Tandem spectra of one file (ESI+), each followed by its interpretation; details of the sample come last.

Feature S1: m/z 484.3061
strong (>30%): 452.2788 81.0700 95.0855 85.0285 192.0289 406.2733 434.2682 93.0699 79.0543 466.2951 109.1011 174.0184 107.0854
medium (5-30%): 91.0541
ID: Not annotated. Observed at 680 s.

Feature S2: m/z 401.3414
strong (>30%): 137.0596 [C8H9O2+]
medium (5-30%): 177.0909 [C11H13O2+] 163.0753 [C10H11O2+] 191.1064 [C12H15O2+] 401.3394 [C27H45O2+ (precursor)]
weak (<5%): 151.0752 [C9H11O2+] 109.0648 [C7H9O+] 81.0700 [C6H9+] 111.1166 97.1011 95.0855 71.0858 83.0855 121.0645
ID: Ion formula C27H45O2+; adduct and structure open. Likely class: Prenol lipids. Confidence 0.99. Observed at 680 s.
Ranked candidates for C27H44O2 [M+H]+: 30% CC(=CCCC1(C)CCc2cc(O)cc(C)c2O1)CCCC(C)CCCC(C)C | 70% something else

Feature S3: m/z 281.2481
strong (>30%): 95.0855 [C7H11+] 81.0700 [C6H9+] 109.1011 [C8H13+] 83.0856 [C6H11+] 97.1012 [C7H13+]
medium (5-30%): 123.1166 111.1168 [C8H15+] 71.0858 [C5H11+] 245.2261 [C18H29+ loss of 2 H2O] 137.1322 [C10H17+] 263.2368 [C18H31O+ loss of H2O] 71.0494 [C4H7O+] 93.0698 [C7H9+] 85.1013 [C6H13+]
ID: Ion formula C18H33O2+; adduct and structure open. Likely class: Fatty Acyls. Confidence 1.00. Observed at 676 s.

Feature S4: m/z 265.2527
strong (>30%): 265.2526 [C18H33O+ (precursor)] 95.0855 [C7H11+] 81.0700 [C6H9+] 83.0856 [C6H11+] 247.2421 [C18H31+ loss of H2O] 121.1012
medium (5-30%): 109.1012 [C8H13+] 135.1167 97.1012 [C7H13+] 93.0699 [C7H9+] 107.0855 [C8H11+] 149.1324 [C11H17+] 111.1168 [C8H15+] 79.0544 [C6H7+]
ID: Ion formula C18H33O+; adduct and structure open. Likely class: Fatty Acyls. Confidence 1.00. Observed at 677 s.

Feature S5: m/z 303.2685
strong (>30%): 95.0491 [C6H7O+] 81.0336 [C5H5O+] 303.2681 [C21H35O+ (precursor)]
medium (5-30%): 81.0700 [C6H9+] 95.0854 [C7H11+] 93.0698 [C7H9+] 79.0543 [C6H7+] 121.1012 91.0542 [C7H7+] 131.0855 [C10H11+] 105.0699 [C8H9+] 133.1010 107.0490 [C7H7O+] 119.0854 [C9H11+]
ID: Ion formula C21H35O+; adduct and structure open. Confidence 1.00. Observed at 680 s.

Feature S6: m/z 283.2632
strong (>30%): 95.0855 [C7H11+] 97.1012 [C7H13+] 83.0856 [C6H11+] 81.0700 [C6H9+] 71.0858 [C5H11+] 121.1010 247.2420 [C18H31+ loss of 2 H2O] 107.0856 [C8H11+] 135.1166 93.0699 [C7H9+] 149.1323 [C11H17+] 109.1011 [C8H13+] 85.1014 [C6H13+] 163.1481
ID: Level 3: C18H34O2 | [M+H]+ | FA 18:1 or isomer. (fatty acid). Observed at 677 s.

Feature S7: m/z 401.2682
strong (>30%): 137.0597 [C8H9O2+]
medium (5-30%): 177.0909 [C11H13O2+] 163.0753 [C10H11O2+] 191.1065 [C12H15O2+] 151.0753 [C9H11O2+]
weak (<5%): 109.0647 [C7H9O+] 81.0700 83.0857 111.1168 97.1011 95.0855 71.0859 121.0646 79.0544
ID: Best ion formula, uncertain: C25H37O4+. Another ion of the same compound would help confirm this. Confidence 0.66. Observed at 679 s.

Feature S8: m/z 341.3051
strong (>30%): 95.0855 [C7H11+] 81.0700 [C6H9+] 109.1011 [C8H13+] 97.1012 [C7H13+] 83.0856 [C6H11+]
medium (5-30%): 123.1168 111.1166 [C8H15+] 137.1322 [C10H17+] 71.0858 [C5H11+] 79.0545 [C6H7+] 125.1321 [C9H17+]
weak (<5%): 281.2835 [C19H37O+ loss of C2H4O2] 85.1011 [C6H13+] 85.0649
ID: Ion formula C21H41O3+; adduct and structure open. Confidence 0.99. Observed at 676 s.

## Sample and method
Listed for the study as a whole: Homo sapiens, Solanum lycopersicum
Mass spectrometer: Q Exactive
Study design: Benchmark dataset of mixtures of four extracts (human serum reference material, two human fecal samples, tomato seedling) combined at defined ratios. Runs were acquired on a Q Exactive under three chromatographic conditions to test ordination methods on gradients of sample proportions.
This injection: material: human fecal extract; extract: 70/30 methanol/water, SPE; method: C18 chromatography, positive mode, Q Exactive; group: mixture percent fecal 1_fecal 2_tomato_serum: 100_0_0_0
Dataset: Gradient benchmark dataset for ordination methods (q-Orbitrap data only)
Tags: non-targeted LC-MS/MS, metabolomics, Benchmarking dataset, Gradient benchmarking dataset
